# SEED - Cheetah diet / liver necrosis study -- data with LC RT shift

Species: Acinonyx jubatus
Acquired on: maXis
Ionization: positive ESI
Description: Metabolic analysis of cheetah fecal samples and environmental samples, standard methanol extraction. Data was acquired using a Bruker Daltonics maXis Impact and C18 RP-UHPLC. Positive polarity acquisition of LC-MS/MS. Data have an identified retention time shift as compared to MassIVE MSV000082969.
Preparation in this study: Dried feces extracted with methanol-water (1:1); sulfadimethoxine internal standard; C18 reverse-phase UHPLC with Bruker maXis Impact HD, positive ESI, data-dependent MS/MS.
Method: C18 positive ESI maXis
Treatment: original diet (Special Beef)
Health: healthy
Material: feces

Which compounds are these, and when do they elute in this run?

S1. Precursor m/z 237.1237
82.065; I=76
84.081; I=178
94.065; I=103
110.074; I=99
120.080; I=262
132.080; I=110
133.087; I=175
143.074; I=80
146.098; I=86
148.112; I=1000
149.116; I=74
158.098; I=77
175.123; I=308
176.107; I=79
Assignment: Composition C12H17N2O3+; not identified further. Confidence 0.99. It comes off at 2.88 min.
Peak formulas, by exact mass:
- 82.065 = C5H8N+
- 84.081 = C5H10N+
- 94.065 = C6H8N+
- 120.080 = C8H10N+
- 132.080 = C9H10N+
- 148.112 = C10H14N+
- 158.098 = C11H12N+
- 175.123 = C11H15N2+
- 176.107 = C11H14NO+

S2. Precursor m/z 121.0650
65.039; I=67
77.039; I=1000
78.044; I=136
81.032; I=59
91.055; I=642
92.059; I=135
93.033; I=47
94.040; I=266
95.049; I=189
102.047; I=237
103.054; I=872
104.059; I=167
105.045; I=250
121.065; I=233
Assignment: Composition C8H9O+; not identified further. Confidence 1.00. It comes off at 0.56 min.
Peak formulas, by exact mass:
- 65.039 = C5H5+
- 77.039 = C6H5+
- 91.055 = C7H7+
- 93.033 = C6H5O+
- 95.049 = C6H7O+
- 102.047 = C8H6+•
- 103.054 = C8H7+
- 121.065 = C8H9O+ (precursor)

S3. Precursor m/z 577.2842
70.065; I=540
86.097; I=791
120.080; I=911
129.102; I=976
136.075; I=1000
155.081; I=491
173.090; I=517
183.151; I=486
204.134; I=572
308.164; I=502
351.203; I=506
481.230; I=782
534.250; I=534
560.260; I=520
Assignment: Ion C30H35F2N8O2+; neutral C30H34F2N8O2, RDBE 17; structure open. It comes off at 3.43 min.
Peak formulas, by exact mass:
- 70.065 = C4H8N+
- 86.097 = C5H12N+
- 120.080 = C8H10N+
- 129.102 = C6H13N2O+
- 351.203 = C18H23N8+
- 481.230 = C26H29F2N5O2+•
- 560.260 = C30H32F2N7O2+

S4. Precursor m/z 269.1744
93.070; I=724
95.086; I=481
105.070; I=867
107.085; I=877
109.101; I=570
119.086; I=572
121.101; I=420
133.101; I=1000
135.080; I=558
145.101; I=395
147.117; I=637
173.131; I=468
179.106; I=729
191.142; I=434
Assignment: Composition C15H25O4+; not identified further. Class: Prenol lipids. Confidence 1.00. It comes off at 3.44 min.
Peak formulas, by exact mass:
- 93.070 = C7H9+
- 95.086 = C7H11+
- 105.070 = C8H9+
- 107.085 = C8H11+
- 109.101 = C8H13+
- 119.086 = C9H11+
- 121.101 = C9H13+
- 133.101 = C10H13+
- 135.080 = C9H11O+
- 145.101 = C11H13+
- 147.117 = C11H15+
- 179.106 = C11H15O2+
Ranked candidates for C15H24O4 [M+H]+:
- Deoxydihydro-artemisinin, CC1CCC2C(C)C(O)OC3OC4(C)CCC1C32O4 6%
- CC1CCC2C(C)COC3OC4(C)CCC1C32OO4 4%
- none of these 90%

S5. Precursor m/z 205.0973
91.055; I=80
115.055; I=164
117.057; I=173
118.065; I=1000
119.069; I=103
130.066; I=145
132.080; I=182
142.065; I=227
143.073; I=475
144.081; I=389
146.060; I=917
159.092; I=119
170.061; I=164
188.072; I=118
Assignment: C11H12N2O2, seen as [M+H]+. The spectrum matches Tryptophan, NC(Cc1c[nH]c2ccccc12)C(=O)O (MSI level 2). Belongs to Indoles and derivatives. It comes off at 2.82 min.
Peak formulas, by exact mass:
- 91.055 = C7H7+
- 115.055 = C9H7+
- 117.057 = C8H7N+•
- 118.065 = C8H8N+ (piece *c1c[nH]c2ccccc12)
- 130.066 = C9H8N+ indolylmethyl (quinolinium)
- 132.080 = C9H10N+ (piece *Cc1c[nH]c2ccccc12)
- 142.065 = C10H8N+
- 143.073 = C10H9N+•
- 144.081 = C10H10N+
- 146.060 = C9H8NO+
- 159.092 = C10H11N2+ tryptophan immonium
- 170.061 = C11H8NO+
- 188.072 = C11H10NO2+

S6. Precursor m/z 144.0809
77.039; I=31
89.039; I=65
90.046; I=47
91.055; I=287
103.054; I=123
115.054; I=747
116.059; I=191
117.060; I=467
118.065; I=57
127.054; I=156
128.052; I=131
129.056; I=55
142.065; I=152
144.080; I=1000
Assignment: Composition C10H10N+; not identified further. Class: Indoles and derivatives. Confidence 1.00. It comes off at 2.95 min.
Peak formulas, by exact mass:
- 77.039 = C6H5+
- 89.039 = C7H5+
- 91.055 = C7H7+
- 103.054 = C8H7+
- 115.054 = C9H7+
- 127.054 = C10H7+
- 144.080 = C10H10N+ (precursor)

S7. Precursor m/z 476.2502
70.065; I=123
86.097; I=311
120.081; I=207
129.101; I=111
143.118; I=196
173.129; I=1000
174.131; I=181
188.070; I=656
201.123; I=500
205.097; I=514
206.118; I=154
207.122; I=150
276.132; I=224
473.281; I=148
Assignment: Ion C23H34N5O6+, likely [M+H]+ of C23H33N5O6; structure open. Class: Polypeptides. Confidence 0.95. It comes off at 3.66 min.
Peak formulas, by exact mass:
- 70.065 = C4H8N+
- 86.097 = C5H12N+
- 120.081 = C8H10N+
- 143.118 = C7H15N2O+
- 173.129 = C8H17N2O2+
- 188.070 = C11H10NO2+
- 201.123 = C9H17N2O3+
- 205.097 = C11H13N2O2+
- 206.118 = C12H16NO2+
- 207.122 = C9H19O5+
Ranked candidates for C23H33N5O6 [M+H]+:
- CC(C)CC(NC(=O)C(N)CO)C(=O)NC(C)C(=O)NC(Cc1c[nH]c2ccccc12)C(=O)O (in silico) 8%
- CCC(C)C(NC(=O)C(N)CO)C(=O)NC(C)C(=O)NC(Cc1c[nH]c2ccccc12)C(=O)O (in silico) 3%
- none of these 89%

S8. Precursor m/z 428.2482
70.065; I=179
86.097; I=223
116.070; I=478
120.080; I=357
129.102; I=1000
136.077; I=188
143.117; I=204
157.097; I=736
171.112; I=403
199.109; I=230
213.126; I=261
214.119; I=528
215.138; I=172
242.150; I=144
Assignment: Ion C19H34N5O6+, likely [M+H]+ of C19H33N5O6; structure open. Confidence 0.90. It comes off at 3.37 min.
Peak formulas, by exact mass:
- 70.065 = C4H8N+
- 86.097 = C5H12N+
- 116.070 = C5H10NO2+
- 120.080 = C8H10N+
- 129.102 = C6H13N2O+
- 136.077 = C8H10NO+
- 157.097 = C7H13N2O2+
- 199.109 = C9H15N2O3+
- 213.126 = C13H15N3+•
- 214.119 = C9H16N3O3+
- 242.150 = C11H20N3O3+

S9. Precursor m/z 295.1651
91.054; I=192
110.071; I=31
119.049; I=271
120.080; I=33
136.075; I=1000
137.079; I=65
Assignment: H-Tyr-Leu-OH, C15H22N2O4, [M+H]+, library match (level 2). SMILES CC(C)CC(NC(=O)C(N)Cc1ccc(O)cc1)C(=O)O Alternative with the same formula: H-Tyr-Ile-OH (CCC(C)C(NC(=O)C(N)Cc1ccc(O)cc1)C(=O)O). (Organic acids and derivatives > Carboxylic acids and derivatives). It comes off at 3.25 min.
Peak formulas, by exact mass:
- 91.054 = C7H7+
- 119.049 = C8H7O+
- 136.075 = C8H10NO+

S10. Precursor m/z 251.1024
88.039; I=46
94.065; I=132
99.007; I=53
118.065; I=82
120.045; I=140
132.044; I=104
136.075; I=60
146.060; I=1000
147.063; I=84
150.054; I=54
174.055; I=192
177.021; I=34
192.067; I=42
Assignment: [M+H]+ of C12H14N2O4; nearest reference CC(=O)NC(CC(=O)c1ccccc1N)C(=O)O, or a close isomer. It comes off at 3.55 min.
Peak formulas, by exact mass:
- 88.039 = C3H6NO2+
- 94.065 = C6H8N+
- 120.045 = C7H6NO+
- 132.044 = C8H6NO+
- 136.075 = C8H10NO+
- 146.060 = C9H8NO+
- 174.055 = C10H8NO2+
- 192.067 = C10H10NO3+

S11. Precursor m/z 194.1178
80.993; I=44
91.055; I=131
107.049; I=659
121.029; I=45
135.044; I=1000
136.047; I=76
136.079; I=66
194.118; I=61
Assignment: Composition C11H16NO2+; not identified further. Confidence 1.00. It comes off at 2.68 min.
Peak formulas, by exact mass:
- 91.055 = C7H7+
- 107.049 = C7H7O+
- 121.029 = C7H5O2+
- 135.044 = C8H7O2+
- 194.118 = C11H16NO2+ (precursor)
Ranked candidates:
- (4-carboxyphenyl)methyl-trimethylazanium, C[N+](C)(C)Cc1ccc(C(=O)O)cc1 as [M]+ 14%
- 2-phenyl-2-(trimethylazaniumyl)acetate, C[N+](C)(C)C(C(=O)[O-])c1ccccc1 as [M+H]+ 3%
- C[N+](C)(C)CC(=O)c1ccc(O)cc1 as [M]+ (in silico) 3%
- none of these 80%

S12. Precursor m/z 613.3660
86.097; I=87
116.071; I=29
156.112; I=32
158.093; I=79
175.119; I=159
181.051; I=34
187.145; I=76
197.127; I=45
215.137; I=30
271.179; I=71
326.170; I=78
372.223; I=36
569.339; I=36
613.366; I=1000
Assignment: Ion C27H49N8O8+, likely [M+H]+ of C27H48N8O8; structure open. Class: Polypeptides. Confidence 0.92. It comes off at 3.69 min.
Peak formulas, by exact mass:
- 86.097 = C5H12N+
- 116.071 = C5H10NO2+
- 158.093 = C6H12N3O2+
- 175.119 = C6H15N4O2+
- 187.145 = C9H19N2O2+
- 271.179 = C15H21N5+•
- 569.339 = C25H45N8O7+
- 613.366 = C27H49N8O8+ (precursor)

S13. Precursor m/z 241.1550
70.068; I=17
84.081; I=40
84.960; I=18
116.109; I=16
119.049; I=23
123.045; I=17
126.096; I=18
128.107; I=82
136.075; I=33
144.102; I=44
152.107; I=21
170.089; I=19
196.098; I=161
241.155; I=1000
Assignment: Composition C12H21N2O3+; not identified further. Confidence 0.95. It comes off at 0.75 min.
Peak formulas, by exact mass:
- 84.081 = C5H10N+
- 119.049 = C8H7O+
- 123.045 = C7H7O2+
- 128.107 = C7H14NO+
- 144.102 = C7H14NO2+
- 152.107 = C9H14NO+
- 196.098 = C10H14NO3+
- 241.155 = C12H21N2O3+ (precursor)

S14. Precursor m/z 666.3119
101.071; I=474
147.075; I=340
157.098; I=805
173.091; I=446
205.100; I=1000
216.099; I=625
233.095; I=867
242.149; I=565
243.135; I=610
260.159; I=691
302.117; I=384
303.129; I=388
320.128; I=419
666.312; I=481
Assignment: Ion C26H48N7O11S+, likely [M+H]+ of C26H47N7O11S; structure open. Class: Carboxylic acids and derivatives. Confidence 0.94. It comes off at 3.34 min.
Peak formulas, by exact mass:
- 101.071 = C4H9N2O+
- 157.098 = C7H13N2O2+
- 173.091 = C7H13N2O3+
- 205.100 = C8H17N2O2S+
- 242.149 = C11H20N3O3+
- 243.135 = C11H19N2O4+
- 666.312 = C26H48N7O11S+ (precursor)

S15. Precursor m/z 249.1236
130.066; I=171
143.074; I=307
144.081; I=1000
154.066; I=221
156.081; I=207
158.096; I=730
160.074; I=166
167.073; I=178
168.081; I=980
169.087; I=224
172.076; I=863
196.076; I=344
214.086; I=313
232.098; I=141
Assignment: Ion C13H17N2O3+, likely [M+H]+ of C13H16N2O3; structure open. Confidence 0.82. It comes off at 3.04 min.
Peak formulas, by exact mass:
- 130.066 = C9H8N+
- 143.074 = C10H9N+•
- 144.081 = C10H10N+
- 154.066 = C11H8N+
- 156.081 = C11H10N+
- 158.096 = C11H12N+
- 167.073 = C12H9N+•
- 168.081 = C12H10N+
- 172.076 = C11H10NO+
- 196.076 = C13H10NO+
- 214.086 = C13H12NO2+
- 232.098 = C13H14NO3+
Ranked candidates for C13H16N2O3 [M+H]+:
- 2-amino-3-[2-(2-hydroxyethyl)-1H-indol-3-yl]propanoic acid, NC(Cc1c(CCO)[nH]c2ccccc12)C(=O)O 26%
- NC(CC12COCC1Nc1ccccc12)C(=O)O 6%
- NC(CC12CCOC1Nc1ccccc12)C(=O)O 4%
- NC(CC12OCCC1Nc1ccccc12)C(=O)O 4%
- none of these 60%

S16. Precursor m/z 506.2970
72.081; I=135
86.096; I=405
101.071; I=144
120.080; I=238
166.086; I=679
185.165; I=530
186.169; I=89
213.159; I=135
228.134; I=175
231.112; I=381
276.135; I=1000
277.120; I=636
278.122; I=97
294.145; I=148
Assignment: Ion C25H40N5O6+, likely [M+H]+ of C25H39N5O6; structure open. Class: Polypeptides. Confidence 0.97. It comes off at 3.74 min.
Peak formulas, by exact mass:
- 72.081 = C4H10N+
- 86.096 = C5H12N+
- 101.071 = C4H9N2O+
- 120.080 = C8H10N+
- 166.086 = C9H12NO2+
- 185.165 = C10H21N2O+
- 213.159 = C11H21N2O2+
- 228.134 = C10H18N3O3+
- 231.112 = C13H15N2O2+
- 276.135 = C14H18N3O3+
- 277.120 = C14H17N2O4+
- 294.145 = C14H20N3O4+
Ranked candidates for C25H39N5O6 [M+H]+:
- CCC(C)C(N)C(=O)NC(C(=O)NC(CCC(N)=O)C(=O)NC(Cc1ccccc1)C(=O)O)C(C)C (in silico) 20%
- none of these 80%

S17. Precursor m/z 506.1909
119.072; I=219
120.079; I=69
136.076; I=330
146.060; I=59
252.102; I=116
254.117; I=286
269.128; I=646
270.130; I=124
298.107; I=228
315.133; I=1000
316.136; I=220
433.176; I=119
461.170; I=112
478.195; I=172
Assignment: Ion C27H28N3O7+, likely [M+H]+ of C27H27N3O7; structure open. Class: Carboxylic acids and derivatives. Confidence 0.99. It comes off at 3.39 min.
Peak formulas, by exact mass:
- 119.072 = C8H9N+•
- 136.076 = C8H10NO+
- 146.060 = C9H8NO+
- 252.102 = C16H14NO2+
- 254.117 = C16H16NO2+
- 269.128 = C16H17N2O2+
- 298.107 = C17H16NO4+
- 315.133 = C17H19N2O4+
- 433.176 = C25H25N2O5+
- 461.170 = C26H25N2O6+
Ranked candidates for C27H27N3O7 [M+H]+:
- NC1Cc2ccc(O)c(c2)Oc2ccc(cc2)CC(C(=O)O)NC(=O)C(Cc2ccc(O)cc2)NC1=O (in silico) 14%
- NC1Cc2ccc(cc2)Oc2cc(ccc2O)CC(C(=O)O)N=C(O)C(Cc2ccc(O)cc2)N=C1O (in silico) 3%
- none of these 83%

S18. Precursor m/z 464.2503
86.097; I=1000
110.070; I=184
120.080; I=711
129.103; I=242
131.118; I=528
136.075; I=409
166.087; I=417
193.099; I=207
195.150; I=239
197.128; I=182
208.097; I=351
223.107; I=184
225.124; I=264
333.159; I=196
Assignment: Ion C22H34N5O6+, likely [M+H]+ of C22H33N5O6; structure open. Class: Polypeptides. Confidence 0.95. It comes off at 3.56 min.
Peak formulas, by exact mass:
- 86.097 = C5H12N+
- 120.080 = C8H10N+
- 129.103 = C6H13N2O+
- 131.118 = C6H15N2O+
- 136.075 = C6H8N4+•
- 166.087 = C9H12NO2+
- 195.150 = C11H19N2O+
- 197.128 = C8H15N5O+•
- 208.097 = C11H14NO3+
- 223.107 = C11H15N2O3+
- 225.124 = C11H17N2O3+
Ranked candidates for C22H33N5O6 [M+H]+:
- CC(C)CC(N)C(=O)NC(CCC(N)=O)C(=O)NCC(=O)NC(Cc1ccccc1)C(=O)O (in silico) 19%
- none of these 81%

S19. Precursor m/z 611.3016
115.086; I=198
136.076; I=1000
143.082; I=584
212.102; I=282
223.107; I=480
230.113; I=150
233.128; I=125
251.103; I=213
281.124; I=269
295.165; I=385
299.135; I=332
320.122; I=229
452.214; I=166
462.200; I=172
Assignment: Ion C27H43N6O10+, likely [M+H]+ of C27H42N6O10; structure open. Class: Polypeptides. Confidence 0.94. It comes off at 3.47 min.
Peak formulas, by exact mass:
- 115.086 = C5H11N2O+
- 136.076 = C8H10NO+
- 143.082 = C6H11N2O2+
- 212.102 = C7H12N6O2+•
- 223.107 = C11H15N2O3+
- 230.113 = C7H14N6O3+•
- 233.128 = C11H15N5O+•
- 251.103 = C12H15N2O4+
- 295.165 = C15H23N2O4+
- 452.214 = C20H30N5O7+
Ranked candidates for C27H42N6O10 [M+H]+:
- CC(C)CC(NC(=O)C(Cc1ccc(O)cc1)NC(=O)C(CO)NC(=O)C(CO)NC(=O)C(C)NC(=O)C(C)N)C(=O)O (in silico) 10%
- CCC(C)C(NC(=O)C(Cc1ccc(O)cc1)NC(=O)C(CO)NC(=O)C(CO)NC(=O)C(C)NC(=O)C(C)N)C(=O)O (in silico) 5%
- none of these 85%

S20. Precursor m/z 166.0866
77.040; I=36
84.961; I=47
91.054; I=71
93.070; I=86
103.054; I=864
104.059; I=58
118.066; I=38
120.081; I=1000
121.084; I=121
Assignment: [M+H]+, C9H11NO2, NC(Cc1ccccc1)C(=O)O, Phenylalanine [level 2]. Class: Organic acids and derivatives > Carboxylic acids and derivatives. It comes off at 1.02 min.
Peak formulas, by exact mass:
- 91.054 = C7H7+ benzyl/tropylium
- 93.070 = C7H9+ (piece *Cc1ccccc1)
- 103.054 = C8H7+
- 120.081 = C8H10N+ phenylalanine immonium
